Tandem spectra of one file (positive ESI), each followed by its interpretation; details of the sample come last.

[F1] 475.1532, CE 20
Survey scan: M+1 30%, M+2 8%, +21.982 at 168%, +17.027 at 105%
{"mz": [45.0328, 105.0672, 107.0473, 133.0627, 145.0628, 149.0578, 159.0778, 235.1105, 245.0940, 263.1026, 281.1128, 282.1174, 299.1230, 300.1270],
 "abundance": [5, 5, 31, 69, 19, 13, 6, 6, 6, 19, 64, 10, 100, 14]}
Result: C24H27O10+; most likely C24H26O10 as [M+H]+. No structure assigned. Likely class: Lignan glycosides. tR 529 s.
Structure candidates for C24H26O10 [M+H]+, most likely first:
- Enterolactone 3''-glucuronide, O=C1OCC(Cc2cccc(OC3OC(C(=O)O)C(O)C(O)C3O)c2)C1Cc1cccc(O)c1: 0.36
- Enterolactone 3'-glucuronide, O=C1OCC(Cc2cccc(O)c2)C1Cc1cccc(OC2OC(C(=O)O)C(O)C(O)C2O)c1: 0.32
- not listed: 0.32

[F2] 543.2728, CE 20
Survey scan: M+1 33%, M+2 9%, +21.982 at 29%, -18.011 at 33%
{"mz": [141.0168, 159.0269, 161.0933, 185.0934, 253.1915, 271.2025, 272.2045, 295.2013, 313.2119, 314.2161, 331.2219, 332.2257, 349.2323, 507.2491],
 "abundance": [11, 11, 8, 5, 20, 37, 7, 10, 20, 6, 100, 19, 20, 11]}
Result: C27H43O11+; most likely C27H42O11 as [M+H]+. No structure assigned. Likely class: Steroids and steroid derivatives. tR 538 s.
Structure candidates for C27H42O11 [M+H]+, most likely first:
- CC12CCC(OC3OC(C(=O)O)C(O)C(O)C3O)CC1CCC1C2C(=O)CC2(C)C1CCC2(O)C(O)CO: 0.16
- Cortolone-3-glucuronide, CC12CC(OC3OC(C(=O)O)C(O)C(O)C3O)CCC1CCC1C2C(=O)CC2(C)C1CCC2(O)C(O)CO: 0.07
- CC12CCC(O)CC1CCC1C2C(O)CC2(C)C1CCC2(O)C(=O)COC1OC(C(=O)O)C(O)C(O)C1O: 0.04
- not listed: 0.73

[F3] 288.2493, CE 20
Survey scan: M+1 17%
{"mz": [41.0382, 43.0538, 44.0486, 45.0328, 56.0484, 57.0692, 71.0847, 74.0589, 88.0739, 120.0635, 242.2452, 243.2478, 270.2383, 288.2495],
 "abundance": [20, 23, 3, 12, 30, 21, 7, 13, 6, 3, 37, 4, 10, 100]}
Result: C16H34NO3+; most likely C16H33NO3 as [M+H]+. No structure assigned. Likely class: Carboxylic acids and derivatives. tR 688 s.
Structure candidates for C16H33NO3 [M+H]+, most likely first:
- 2-[dodecyl(2-hydroxyethyl)amino]acetic acid, CCCCCCCCCCCCN(CCO)CC(=O)O: 0.48
- not listed: 0.52

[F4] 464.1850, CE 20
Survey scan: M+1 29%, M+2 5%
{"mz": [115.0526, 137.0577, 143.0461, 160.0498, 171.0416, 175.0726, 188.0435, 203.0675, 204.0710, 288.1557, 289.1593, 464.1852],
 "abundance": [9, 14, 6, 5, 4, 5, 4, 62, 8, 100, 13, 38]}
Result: Composition C23H30NO9+; not identified further. Likely class: Organooxygen compounds. tR 543 s.

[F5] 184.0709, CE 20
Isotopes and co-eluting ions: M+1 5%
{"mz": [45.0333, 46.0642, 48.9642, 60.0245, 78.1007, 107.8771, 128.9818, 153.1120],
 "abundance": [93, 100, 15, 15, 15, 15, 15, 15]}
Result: Composition C5H15NO4P+; not identified further. Possibly formed in the source. tR 813 s.

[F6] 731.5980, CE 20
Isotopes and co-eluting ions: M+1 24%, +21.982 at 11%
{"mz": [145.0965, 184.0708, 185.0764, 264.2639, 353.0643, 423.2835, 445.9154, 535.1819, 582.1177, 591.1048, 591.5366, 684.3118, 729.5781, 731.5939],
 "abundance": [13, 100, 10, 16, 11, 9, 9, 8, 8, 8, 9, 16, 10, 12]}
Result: SM 36:1;O2, C41H83N2O6P, [M+H]+; sphingomyelin by its class-specific fragments. Only the total of carbons and double bonds is known. tR 669 s.

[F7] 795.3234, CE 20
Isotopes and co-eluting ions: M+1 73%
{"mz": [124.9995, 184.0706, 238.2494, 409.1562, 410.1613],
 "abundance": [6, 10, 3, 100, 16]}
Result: Not annotated. tR 730 s.

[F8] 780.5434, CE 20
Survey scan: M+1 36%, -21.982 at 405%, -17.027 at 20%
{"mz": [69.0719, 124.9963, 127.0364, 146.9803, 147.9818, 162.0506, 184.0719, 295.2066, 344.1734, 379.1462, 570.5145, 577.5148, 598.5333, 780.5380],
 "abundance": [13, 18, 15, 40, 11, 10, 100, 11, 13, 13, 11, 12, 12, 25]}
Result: Composition C42H80NNaO8P+; not identified further. Likely class: Glycerophospholipids. Another ion of the same compound would help confirm this. tR 761 s.

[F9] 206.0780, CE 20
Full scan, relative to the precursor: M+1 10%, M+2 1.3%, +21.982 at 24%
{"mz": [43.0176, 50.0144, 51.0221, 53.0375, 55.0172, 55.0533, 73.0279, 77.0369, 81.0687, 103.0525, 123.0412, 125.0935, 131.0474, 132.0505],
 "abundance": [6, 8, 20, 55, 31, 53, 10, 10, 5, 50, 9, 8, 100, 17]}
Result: Composition C11H12NO3+; not identified further. tR 520 s.

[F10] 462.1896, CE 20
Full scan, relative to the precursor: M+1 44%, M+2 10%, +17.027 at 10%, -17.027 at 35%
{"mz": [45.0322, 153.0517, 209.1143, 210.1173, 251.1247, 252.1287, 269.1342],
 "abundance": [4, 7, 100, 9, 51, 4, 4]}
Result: C20H32NO11+; most likely C20H28O11 as [M+NH4]+. No structure assigned. tR 640 s.

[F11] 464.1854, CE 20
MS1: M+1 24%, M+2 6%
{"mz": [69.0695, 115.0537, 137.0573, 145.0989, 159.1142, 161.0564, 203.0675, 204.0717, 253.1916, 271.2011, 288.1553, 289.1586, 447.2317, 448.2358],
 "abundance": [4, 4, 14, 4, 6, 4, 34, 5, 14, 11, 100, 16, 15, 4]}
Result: Composition C23H30NO9+; not identified further. Likely class: Organooxygen compounds. tR 564 s.

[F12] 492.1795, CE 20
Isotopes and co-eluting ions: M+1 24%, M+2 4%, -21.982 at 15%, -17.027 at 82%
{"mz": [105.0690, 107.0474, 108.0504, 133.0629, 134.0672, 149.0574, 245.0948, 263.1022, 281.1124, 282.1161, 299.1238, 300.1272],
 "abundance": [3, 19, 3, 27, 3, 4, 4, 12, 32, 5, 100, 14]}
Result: Composition C24H30NO10+; not identified further. Likely class: Lignan glycosides. tR 527 s.

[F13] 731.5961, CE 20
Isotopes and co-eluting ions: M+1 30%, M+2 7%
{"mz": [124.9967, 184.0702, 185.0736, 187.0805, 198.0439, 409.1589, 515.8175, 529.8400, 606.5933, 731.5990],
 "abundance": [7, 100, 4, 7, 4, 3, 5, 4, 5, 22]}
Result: Composition C41H84N2O6P+; not identified further. Likely class: Sphingolipids. tR 733 s.

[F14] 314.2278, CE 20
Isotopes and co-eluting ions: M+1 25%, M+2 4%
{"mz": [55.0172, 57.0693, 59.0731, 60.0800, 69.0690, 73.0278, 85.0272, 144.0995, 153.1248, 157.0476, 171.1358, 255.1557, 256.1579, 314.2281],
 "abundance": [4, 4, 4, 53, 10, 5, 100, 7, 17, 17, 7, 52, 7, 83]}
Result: Composition C17H32NO4+; not identified further. Likely class: Fatty Acyls. tR 547 s.

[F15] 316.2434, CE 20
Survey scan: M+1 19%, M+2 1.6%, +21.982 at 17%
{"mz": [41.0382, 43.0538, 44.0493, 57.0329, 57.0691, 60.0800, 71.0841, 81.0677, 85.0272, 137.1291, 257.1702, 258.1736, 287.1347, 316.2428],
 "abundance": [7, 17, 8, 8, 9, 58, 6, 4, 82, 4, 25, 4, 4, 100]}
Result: Composition C17H34NO4+; not identified further. Likely class: Fatty Acyls. tR 562 s.

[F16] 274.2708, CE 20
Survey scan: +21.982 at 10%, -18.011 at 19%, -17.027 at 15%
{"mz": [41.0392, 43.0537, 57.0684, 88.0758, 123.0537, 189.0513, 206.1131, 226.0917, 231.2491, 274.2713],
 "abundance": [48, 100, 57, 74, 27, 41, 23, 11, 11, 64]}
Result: Composition C16H36NO2+; not identified further. tR 819 s.

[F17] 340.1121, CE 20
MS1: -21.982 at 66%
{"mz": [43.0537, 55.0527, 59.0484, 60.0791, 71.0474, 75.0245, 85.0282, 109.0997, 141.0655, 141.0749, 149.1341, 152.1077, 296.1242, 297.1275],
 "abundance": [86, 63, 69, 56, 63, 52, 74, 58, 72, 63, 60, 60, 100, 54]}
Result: Composition C17H19NNaO5+; not identified further. Another ion of the same compound would help confirm this. tR 618 s.

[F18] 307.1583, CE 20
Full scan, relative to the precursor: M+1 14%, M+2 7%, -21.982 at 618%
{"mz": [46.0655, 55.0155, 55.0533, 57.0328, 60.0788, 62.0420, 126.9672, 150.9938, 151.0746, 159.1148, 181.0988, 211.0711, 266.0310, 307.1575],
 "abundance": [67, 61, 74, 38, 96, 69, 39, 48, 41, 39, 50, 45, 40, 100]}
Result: Composition C14H24N2NaO4+; not identified further. Likely class: Carboxylic acids and derivatives. Another ion of the same compound would help confirm this. tR 571 s.

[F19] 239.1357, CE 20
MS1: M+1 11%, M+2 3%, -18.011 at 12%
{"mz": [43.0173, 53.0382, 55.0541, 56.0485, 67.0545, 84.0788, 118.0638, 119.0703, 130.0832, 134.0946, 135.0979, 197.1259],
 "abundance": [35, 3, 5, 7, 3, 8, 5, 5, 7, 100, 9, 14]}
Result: C12H19N2O3+; most likely C12H18N2O3 as [M+H]+. No structure assigned. Likely class: Carboxylic acids and derivatives. tR 524 s.
Structure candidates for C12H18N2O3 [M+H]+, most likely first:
- CC(=O)NC(CCCCn1cccc1)C(=O)O (in silico): 0.12
- CC(=O)c1cccn1CCCCC(N)C(=O)O (in silico): 0.07
- not listed: 0.81

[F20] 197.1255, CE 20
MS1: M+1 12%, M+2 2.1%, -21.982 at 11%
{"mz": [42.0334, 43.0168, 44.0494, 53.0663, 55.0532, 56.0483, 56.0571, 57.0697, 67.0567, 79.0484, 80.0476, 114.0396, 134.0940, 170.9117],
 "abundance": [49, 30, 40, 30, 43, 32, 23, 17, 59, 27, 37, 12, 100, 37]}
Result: Composition C10H17N2O2+; not identified further. Possibly formed in the source. tR 522 s.

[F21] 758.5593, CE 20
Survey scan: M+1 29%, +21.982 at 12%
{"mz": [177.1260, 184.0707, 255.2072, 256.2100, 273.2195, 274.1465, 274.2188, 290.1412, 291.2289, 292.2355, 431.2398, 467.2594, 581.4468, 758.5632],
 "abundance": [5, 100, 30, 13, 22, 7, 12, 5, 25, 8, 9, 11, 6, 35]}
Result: [M+H]+ of PC 34:2, C42H80NO8P. tR 648 s.

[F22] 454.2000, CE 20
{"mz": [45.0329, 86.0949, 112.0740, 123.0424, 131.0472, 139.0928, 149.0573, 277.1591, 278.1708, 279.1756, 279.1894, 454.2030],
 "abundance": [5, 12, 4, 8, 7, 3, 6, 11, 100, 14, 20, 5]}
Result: C22H32NO9+; most likely C22H31NO9 as [M+H]+. No structure assigned. Likely class: Organooxygen compounds. tR 527 s.
Structure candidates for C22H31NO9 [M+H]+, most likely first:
- O=C(O)C1OC(Oc2cc(CCCCC(=O)N3CCCCC3)ccc2O)C(O)C(O)C1O (in silico): 0.10
- O=C(O)C1OC(Oc2ccc(CCCCC(=O)N3CCCCC3)cc2O)C(O)C(O)C1O (in silico): 0.07
- not listed: 0.83

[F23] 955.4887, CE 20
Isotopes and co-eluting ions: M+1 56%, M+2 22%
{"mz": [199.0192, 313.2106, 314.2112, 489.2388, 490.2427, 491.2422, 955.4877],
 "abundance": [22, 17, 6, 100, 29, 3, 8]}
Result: Composition C50H76NaO16+; not identified further. Likely class: Steroids and steroid derivatives. tR 650 s.

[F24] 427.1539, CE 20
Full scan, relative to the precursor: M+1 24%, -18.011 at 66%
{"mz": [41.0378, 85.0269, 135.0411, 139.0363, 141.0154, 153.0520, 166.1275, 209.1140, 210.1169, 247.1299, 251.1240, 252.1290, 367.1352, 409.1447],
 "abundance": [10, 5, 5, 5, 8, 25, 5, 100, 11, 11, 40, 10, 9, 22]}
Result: Composition C20H27O10+; not identified further. tR 659 s.

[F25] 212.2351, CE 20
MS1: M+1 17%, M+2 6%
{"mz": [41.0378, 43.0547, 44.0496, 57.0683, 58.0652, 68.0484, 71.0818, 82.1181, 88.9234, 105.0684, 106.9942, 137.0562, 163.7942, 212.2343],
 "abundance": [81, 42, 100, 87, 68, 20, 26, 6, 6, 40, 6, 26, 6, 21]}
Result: Composition C14H30N+; not identified further. tR 609 s.

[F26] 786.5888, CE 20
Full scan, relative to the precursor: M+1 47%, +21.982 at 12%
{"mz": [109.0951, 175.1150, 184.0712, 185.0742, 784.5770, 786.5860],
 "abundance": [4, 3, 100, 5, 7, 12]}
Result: Composition C44H85NO8P+; not identified further. Likely class: Glycerophospholipids. tR 659 s.

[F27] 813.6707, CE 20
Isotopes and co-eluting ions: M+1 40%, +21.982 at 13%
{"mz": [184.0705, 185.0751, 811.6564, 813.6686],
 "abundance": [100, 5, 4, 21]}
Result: [M+H]+ of SM 42:2;O2, C47H93N2O6P. tR 778 s.

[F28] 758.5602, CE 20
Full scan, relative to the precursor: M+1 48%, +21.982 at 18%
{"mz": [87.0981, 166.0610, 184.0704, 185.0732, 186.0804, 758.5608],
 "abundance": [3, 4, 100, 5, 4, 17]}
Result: phosphatidylcholine; PC 34:2; C42H80NO8P; [M+H]+. tR 742 s.

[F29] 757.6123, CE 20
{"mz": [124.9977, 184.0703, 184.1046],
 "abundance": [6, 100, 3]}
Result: [M+H]+ of SM 38:2;O2, C43H85N2O6P. tR 851 s.

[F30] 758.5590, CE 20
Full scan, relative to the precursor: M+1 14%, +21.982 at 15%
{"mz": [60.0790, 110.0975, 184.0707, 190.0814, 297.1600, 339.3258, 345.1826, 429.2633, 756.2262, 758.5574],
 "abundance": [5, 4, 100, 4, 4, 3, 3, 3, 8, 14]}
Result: C42H81NO8P+; most likely C42H80NO8P as [M+H]+. No structure assigned. tR 622 s.

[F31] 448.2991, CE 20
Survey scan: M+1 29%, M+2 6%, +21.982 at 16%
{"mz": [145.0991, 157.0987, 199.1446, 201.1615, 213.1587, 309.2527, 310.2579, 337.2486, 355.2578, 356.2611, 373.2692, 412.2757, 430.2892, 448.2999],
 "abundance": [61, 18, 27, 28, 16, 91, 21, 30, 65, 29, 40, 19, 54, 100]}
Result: C26H42NO5+; most likely C26H41NO5 as [M+H]+. No structure assigned. tR 680 s.
Structure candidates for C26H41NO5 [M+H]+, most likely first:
- CC(CCC(=O)NCC(=O)O)C1CCC2C3CCC4CC(O)CCC4(C)C3CC(=O)C12C (in silico): 0.14
- not listed: 0.86

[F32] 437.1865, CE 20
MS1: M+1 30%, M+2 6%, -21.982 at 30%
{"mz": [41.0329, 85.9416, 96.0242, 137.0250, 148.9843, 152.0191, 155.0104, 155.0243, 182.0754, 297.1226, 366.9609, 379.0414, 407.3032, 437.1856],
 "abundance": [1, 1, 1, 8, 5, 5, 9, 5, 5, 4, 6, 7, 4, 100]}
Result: Not annotated. tR 798 s.

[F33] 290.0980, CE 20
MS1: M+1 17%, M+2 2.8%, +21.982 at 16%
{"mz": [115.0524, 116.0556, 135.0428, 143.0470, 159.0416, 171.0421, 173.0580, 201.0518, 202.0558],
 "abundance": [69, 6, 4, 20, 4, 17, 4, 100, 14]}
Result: Composition C15H16NO5+; not identified further. Likely class: Carboxylic acids and derivatives. tR 593 s.

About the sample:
Organism or sample type: Homo sapiens
MS platform: Bruker TIMS tof MS
Material: urine
Extract: FASP filtrate
This injection: factor: Metabolite peak Area; chromatography: Reversed phase; Bruker Intensity Solo 1.8 C18-2 (2.1 × 100 mm 1.8 μm 90 Å); sample source: Urine
Title: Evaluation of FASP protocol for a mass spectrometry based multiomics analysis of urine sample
